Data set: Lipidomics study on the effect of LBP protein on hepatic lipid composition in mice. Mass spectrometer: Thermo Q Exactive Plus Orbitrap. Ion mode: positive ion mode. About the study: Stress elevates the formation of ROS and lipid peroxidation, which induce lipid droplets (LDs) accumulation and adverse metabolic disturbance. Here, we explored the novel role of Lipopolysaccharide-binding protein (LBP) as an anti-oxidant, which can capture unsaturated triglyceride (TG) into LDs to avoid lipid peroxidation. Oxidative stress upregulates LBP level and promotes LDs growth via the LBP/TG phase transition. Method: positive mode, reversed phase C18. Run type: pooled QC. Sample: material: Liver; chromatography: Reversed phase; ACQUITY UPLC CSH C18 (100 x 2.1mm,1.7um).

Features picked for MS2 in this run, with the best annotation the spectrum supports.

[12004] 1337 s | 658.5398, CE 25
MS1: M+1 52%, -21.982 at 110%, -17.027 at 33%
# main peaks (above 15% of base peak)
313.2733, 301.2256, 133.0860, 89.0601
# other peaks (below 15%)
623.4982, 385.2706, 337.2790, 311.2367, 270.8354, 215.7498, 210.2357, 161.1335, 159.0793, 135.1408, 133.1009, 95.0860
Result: The ion is C41H72NO5+.
Peak assignments: 313.2733: C19H37O3+; 311.2367: C22H31O+; 161.1335: C12H17+; 133.1009: C10H13+; 95.0860: C7H11+

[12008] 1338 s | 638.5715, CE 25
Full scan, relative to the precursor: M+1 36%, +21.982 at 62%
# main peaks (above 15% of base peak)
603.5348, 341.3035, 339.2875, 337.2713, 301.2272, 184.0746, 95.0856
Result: DG 36:2, C39H72O5, [M+NH4]+; diacylglycerol by its class-specific fragments. Sum composition; the individual chains are not resolved.
Peak assignments: 603.5348: C39H71O4+ (H2O + NH3 lost); 95.0856: C7H11+

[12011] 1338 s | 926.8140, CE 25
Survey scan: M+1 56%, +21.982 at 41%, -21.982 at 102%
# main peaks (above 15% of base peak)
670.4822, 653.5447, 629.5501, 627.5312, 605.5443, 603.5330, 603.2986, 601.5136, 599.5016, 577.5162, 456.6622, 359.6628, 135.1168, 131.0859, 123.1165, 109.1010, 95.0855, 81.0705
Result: [M+NH4]+ of TG 56:5, C59H104O6 (rule-based lipid annotation).
Peak assignments: 629.5501: C41H73O4+; 135.1168: C10H15+; 131.0859: C10H11+; 123.1165: C9H15+; 109.1010: C8H13+; 95.0855: C7H11+; 81.0705: C6H9+

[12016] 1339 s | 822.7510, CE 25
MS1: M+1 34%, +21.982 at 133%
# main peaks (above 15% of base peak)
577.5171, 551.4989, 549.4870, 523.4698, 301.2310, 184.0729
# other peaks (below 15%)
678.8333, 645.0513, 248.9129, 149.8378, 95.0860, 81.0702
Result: triacylglycerol; TG 48:1; C51H96O6; [M+NH4]+. Only the total of carbons and double bonds is known.
Peak assignments: 549.4870: C35H65O4+; 95.0860: C7H11+; 81.0702: C6H9+

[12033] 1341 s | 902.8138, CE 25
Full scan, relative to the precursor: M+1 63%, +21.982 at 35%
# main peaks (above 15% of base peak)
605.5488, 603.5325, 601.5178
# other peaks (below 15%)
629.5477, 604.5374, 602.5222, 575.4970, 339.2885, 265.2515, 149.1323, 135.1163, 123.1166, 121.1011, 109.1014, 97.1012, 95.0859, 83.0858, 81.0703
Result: Lipid: TG 54:3 (C57H104O6, [M+NH4]+).
Peak assignments: 605.5488: C39H73O4+; 601.5178: C39H69O4+; 149.1323: C11H17+; 135.1163: C10H15+; 121.1011: C9H13+; 109.1014: C8H13+; 97.1012: C7H13+; 95.0859: C7H11+; 83.0858: C6H11+; 81.0703: C6H9+

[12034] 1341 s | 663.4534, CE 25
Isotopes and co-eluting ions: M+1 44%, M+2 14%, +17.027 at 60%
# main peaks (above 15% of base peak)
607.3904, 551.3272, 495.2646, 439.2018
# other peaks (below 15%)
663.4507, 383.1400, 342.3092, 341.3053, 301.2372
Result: Tris(2,4-di-tert-butylphenyl)phosphate, C42H63O4P, [M+H]+, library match (level 2). SMILES CC(C)(C)c1ccc(OP(=O)(Oc2ccc(C(C)(C)C)cc2C(C)(C)C)Oc2ccc(C(C)(C)C)cc2C(C)(C)C)c(C(C)(C)C)c1.
Peak assignments: 663.4507: precursor; 607.3904: C38H56O4P+ (C4H8 lost); 551.3272: C34H48O4P+; 495.2646: C30H40O4P+; 383.1400: C22H24O4P+

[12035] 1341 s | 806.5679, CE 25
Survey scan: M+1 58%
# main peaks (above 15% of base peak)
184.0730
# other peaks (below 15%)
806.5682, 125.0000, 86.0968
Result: Lipid PC 38:6 (C46H80NO8P, [M+H]+); chains and positions are not fixed.
Peak assignments: 806.5682: precursor; 184.0730: C5H15NO4P+; 86.0968: C5H12N+

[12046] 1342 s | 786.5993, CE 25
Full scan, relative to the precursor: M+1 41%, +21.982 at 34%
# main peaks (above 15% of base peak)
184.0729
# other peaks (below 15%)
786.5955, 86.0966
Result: The ion is C44H85NO8P+.
Peak assignments: 786.5955: precursor; 184.0729: C5H15NO4P+; 86.0966: C5H12N+

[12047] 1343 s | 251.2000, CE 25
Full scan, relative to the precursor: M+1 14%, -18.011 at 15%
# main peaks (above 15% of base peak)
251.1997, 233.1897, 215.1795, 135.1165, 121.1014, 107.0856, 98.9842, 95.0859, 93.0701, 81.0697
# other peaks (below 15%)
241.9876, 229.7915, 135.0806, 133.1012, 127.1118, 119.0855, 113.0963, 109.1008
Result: The ion is C16H27O2+.
Peak assignments: 251.1997: precursor; 233.1897: C16H25O+ (H2O lost); 215.1795: C16H23+ (2 H2O lost); 135.1165: C10H15+; 135.0806: C9H11O+; 133.1012: C10H13+; 127.1118: C8H15O+; 121.1014: C9H13+; 119.0855: C9H11+; 113.0963: C7H13O+; 109.1008: C8H13+; 107.0856: C8H11+; 95.0859: C7H11+; 93.0701: C7H9+; 81.0697: C6H9+

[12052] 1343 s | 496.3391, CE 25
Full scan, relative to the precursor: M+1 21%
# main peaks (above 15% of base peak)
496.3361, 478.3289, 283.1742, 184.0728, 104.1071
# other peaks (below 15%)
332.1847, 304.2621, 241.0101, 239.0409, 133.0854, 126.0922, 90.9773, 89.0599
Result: Level 3: LPC 16:0 | C24H50NO7P | [M+H]+.
Peak assignments: 496.3361: precursor; 478.3289: C24H49NO6P+ (H2O lost); 332.1847: C12H31NO7P+; 184.0728: C5H15NO4P+; 126.0922: C7H12NO+; 104.1071: C5H14NO+

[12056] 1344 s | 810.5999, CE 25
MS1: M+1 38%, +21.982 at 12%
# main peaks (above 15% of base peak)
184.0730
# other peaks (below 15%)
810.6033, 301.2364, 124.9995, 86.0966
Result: Fragments are those of a phosphatidylcholine. Mass fits PC 38:4, C46H84NO8P, as [M+H]+. Sum composition; the individual chains are not resolved.
Peak assignments: 810.6033: precursor; 184.0730: C5H15NO4P+

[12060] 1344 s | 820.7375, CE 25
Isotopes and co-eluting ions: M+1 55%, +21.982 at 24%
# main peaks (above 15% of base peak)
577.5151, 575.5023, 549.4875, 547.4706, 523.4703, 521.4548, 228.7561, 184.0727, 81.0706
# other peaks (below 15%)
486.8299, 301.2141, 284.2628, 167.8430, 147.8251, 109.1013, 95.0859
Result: Level 3: TG 48:2 | C51H94O6 | [M+NH4]+.
Peak assignments: 575.5023: C37H67O4+; 549.4875: C35H65O4+; 547.4706: C35H63O4+; 109.1013: C8H13+; 95.0859: C7H11+; 81.0706: C6H9+

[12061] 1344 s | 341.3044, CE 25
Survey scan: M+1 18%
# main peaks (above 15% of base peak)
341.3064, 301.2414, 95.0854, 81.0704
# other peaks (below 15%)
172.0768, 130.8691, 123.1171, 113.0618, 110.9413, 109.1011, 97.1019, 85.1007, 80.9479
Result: The ion is C21H41O3+. Possibly formed in the source.
Peak assignments: 341.3064: precursor; 123.1171: C9H15+; 109.1011: C8H13+; 97.1019: C7H13+; 95.0854: C7H11+; 85.1007: C6H13+; 81.0704: C6H9+

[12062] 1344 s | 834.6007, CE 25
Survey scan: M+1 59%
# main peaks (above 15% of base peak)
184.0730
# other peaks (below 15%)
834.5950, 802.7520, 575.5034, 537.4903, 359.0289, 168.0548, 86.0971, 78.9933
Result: Fragments are those of a phosphatidylcholine. Mass fits PC 40:6, C48H84NO8P, as [M+H]+. Sum composition; the individual chains are not resolved.
Peak assignments: 834.5950: precursor; 184.0730: C5H15NO4P+

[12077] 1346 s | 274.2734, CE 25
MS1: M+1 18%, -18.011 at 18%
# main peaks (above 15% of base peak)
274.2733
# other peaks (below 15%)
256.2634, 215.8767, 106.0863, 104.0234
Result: The ion is C16H36NO2+.
Peak assignments: 274.2733: precursor; 256.2634: C16H34NO+ (H2O lost); 106.0863: C4H12NO2+
Ranked candidates: Palmitic acid, CCCCCCCCCCCCCCCC(=O)O as [M+NH4]+: 0.30; Lauryldiethanolamine, CCCCCCCCCCCCN(CCO)CCO as [M+H]+: 0.07; not listed: 0.63

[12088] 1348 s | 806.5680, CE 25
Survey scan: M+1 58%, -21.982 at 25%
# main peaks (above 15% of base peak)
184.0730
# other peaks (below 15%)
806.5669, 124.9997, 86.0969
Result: Lipid PC 38:6 (C46H80NO8P, [M+H]+); chains and positions are not fixed.
Peak assignments: 806.5669: precursor; 184.0730: C5H15NO4P+; 86.0969: C5H12N+

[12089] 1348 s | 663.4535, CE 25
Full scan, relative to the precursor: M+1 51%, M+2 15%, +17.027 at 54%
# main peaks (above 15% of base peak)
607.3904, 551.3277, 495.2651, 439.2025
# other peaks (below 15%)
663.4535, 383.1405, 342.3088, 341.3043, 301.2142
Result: [M+H]+ of Tris(2,4-di-tert-butylphenyl)phosphate (C42H63O4P); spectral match. CC(C)(C)c1ccc(OP(=O)(Oc2ccc(C(C)(C)C)cc2C(C)(C)C)Oc2ccc(C(C)(C)C)cc2C(C)(C)C)c(C(C)(C)C)c1.
Peak assignments: 663.4535: precursor; 607.3904: C38H56O4P+ (C4H8 lost); 551.3277: C34H48O4P+; 495.2651: C30H40O4P+; 439.2025: C26H32O4P+; 383.1405: C22H24O4P+

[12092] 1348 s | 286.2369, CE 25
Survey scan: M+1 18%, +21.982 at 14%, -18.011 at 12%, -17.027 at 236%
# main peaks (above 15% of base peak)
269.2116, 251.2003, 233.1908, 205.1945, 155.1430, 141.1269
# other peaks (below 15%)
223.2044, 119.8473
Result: C16H32NO3+; most likely C16H28O3 as [M+NH4]+. No structure assigned.
Peak assignments: 269.2116: C16H29O3+ (NH3 lost); 251.2003: C16H27O2+ (H2O + NH3 lost); 233.1908: C16H25O+ (2 H2O + NH3 lost); 205.1945: C15H25+ (CH7NO3 lost); 155.1430: C10H19O+; 141.1269: C9H17O+

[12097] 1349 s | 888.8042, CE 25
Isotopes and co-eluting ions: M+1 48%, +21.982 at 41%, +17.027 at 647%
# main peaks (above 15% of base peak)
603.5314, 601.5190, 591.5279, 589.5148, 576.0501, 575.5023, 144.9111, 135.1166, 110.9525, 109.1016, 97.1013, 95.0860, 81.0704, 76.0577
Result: Lipid: TG 53:3 (C56H102O6, [M+NH4]+).
Peak assignments: 601.5190: C39H69O4+; 575.5023: C37H67O4+; 135.1166: C10H15+; 109.1016: C8H13+; 97.1013: C7H13+; 95.0860: C7H11+; 81.0704: C6H9+

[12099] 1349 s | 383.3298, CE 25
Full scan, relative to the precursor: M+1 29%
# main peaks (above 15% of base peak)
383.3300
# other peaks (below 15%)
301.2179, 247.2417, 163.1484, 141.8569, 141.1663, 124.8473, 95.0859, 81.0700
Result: The ion is C27H43O+.
Peak assignments: 383.3300: precursor; 247.2417: C18H31+; 163.1484: C12H19+; 95.0859: C7H11+; 81.0700: C6H9+
Ranked candidates: 3,5-cholestadien-7-one, CC(C)CCCC(C)C1CCC2C3C(=O)C=C4C=CCCC4(C)C3CCC12C as [M+H]+: 0.29; 7-Oxocholesterol, CC(C)CCCC(C)C1CCC2C3C(=O)C=C4CC(O)CCC4(C)C3CCC12C as [M+H-H2O]+: 0.13; CC(C)CCCC(C)C1CCC2C3C(C=O)=C4C=CCCC4(C)C3CCC12C as [M+H]+: 0.07; CC1=C(C#CC2=CCCC3(C)C2CCC3C(C)CCCC(C)C)CC(O)CC1 as [M+H]+: 0.05; CC(C)CCCC(C)C1CCC2C3CC(=O)C4=CC=CCC4(C)C3CCC12C as [M+H]+: 0.03; not listed: 0.43

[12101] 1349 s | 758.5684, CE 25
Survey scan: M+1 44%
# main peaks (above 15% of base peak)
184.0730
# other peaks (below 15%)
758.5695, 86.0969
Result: Lipid PC 34:2 (C42H80NO8P, [M+H]+); chains and positions are not fixed.
Peak assignments: 758.5695: precursor; 184.0730: C5H15NO4P+

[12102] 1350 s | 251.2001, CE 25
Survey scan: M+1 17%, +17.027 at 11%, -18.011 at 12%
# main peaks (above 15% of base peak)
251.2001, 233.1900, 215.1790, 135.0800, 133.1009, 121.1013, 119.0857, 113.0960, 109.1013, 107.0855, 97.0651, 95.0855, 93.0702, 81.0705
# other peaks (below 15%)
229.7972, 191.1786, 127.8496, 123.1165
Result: The ion is C16H27O2+.
Peak assignments: 251.2001: precursor; 233.1900: C16H25O+ (H2O lost); 215.1790: C16H23+ (2 H2O lost); 135.0800: C9H11O+; 133.1009: C10H13+; 123.1165: C9H15+; 121.1013: C9H13+; 119.0857: C9H11+; 113.0960: C7H13O+; 109.1013: C8H13+; 107.0855: C8H11+; 97.0651: C6H9O+; 95.0855: C7H11+; 93.0702: C7H9+; 81.0705: C6H9+

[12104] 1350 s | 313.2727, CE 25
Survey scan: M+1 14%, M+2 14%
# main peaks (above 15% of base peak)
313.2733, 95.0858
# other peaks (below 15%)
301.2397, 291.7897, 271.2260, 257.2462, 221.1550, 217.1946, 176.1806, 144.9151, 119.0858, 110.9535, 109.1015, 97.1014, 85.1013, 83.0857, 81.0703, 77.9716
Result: The ion is C19H37O3+. Possibly formed in the source.
Peak assignments: 313.2733: precursor; 271.2260: C16H31O3+ (C3H6 lost); 217.1946: C16H25+ (C3H12O3 lost); 119.0858: C9H11+; 109.1015: C8H13+; 97.1014: C7H13+; 95.0858: C7H11+; 85.1013: C6H13+; 83.0857: C6H11+; 81.0703: C6H9+

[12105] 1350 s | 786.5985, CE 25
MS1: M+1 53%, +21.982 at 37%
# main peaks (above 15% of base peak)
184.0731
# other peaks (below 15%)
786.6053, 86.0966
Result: Fragments are those of a phosphatidylcholine. Mass fits PC 36:2, C44H84NO8P, as [M+H]+.
Peak assignments: 786.6053: precursor; 184.0731: C5H15NO4P+

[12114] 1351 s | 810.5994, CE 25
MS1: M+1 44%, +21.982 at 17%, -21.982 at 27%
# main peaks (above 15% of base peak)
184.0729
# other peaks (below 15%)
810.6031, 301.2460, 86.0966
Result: PC 38:4, C46H84NO8P, [M+H]+; phosphatidylcholine by its class-specific fragments.
Peak assignments: 810.6031: precursor; 184.0729: C5H15NO4P+; 86.0966: C5H12N+

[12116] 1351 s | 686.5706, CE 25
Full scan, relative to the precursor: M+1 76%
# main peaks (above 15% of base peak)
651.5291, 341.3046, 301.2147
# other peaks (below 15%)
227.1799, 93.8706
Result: Ion formula probably C43H76NO5+.
Peak assignments: 341.3046: C21H41O3+; 227.1799: C17H23+

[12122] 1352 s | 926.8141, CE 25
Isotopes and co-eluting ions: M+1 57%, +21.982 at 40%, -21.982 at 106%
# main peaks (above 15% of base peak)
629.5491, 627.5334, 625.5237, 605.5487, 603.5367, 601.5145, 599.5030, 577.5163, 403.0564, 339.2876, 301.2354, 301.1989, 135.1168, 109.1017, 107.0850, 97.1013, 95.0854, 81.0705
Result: Lipid: TG 56:5 (C59H104O6, [M+NH4]+).
Peak assignments: 629.5491: C41H73O4+; 627.5334: C41H71O4+; 605.5487: C39H73O4+; 603.5367: C39H71O4+; 599.5030: C39H67O4+; 135.1168: C10H15+; 109.1017: C8H13+; 107.0850: C8H11+; 97.1013: C7H13+; 95.0854: C7H11+; 81.0705: C6H9+

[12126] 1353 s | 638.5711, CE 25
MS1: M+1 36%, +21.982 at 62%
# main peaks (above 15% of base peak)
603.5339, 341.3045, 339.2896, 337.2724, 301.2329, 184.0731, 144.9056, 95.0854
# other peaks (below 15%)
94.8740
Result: Fragments are those of a diacylglycerol. Mass fits DG 36:2, C39H72O5, as [M+NH4]+. Only the total of carbons and double bonds is known.
Peak assignments: 603.5339: C39H71O4+ (H2O + NH3 lost); 341.3045: C21H41O3+; 339.2896: C21H39O3+; 95.0854: C7H11+

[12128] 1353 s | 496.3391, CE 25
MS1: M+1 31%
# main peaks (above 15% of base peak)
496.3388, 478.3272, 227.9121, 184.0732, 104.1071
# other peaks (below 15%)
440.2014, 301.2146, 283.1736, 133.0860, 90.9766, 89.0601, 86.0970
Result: LPC 16:0, C24H50NO7P, [M+H]+; lysophosphatidylcholine by its class-specific fragments.
Peak assignments: 496.3388: precursor; 184.0732: C5H15NO4P+; 104.1071: C5H14NO+; 86.0970: C5H12N+
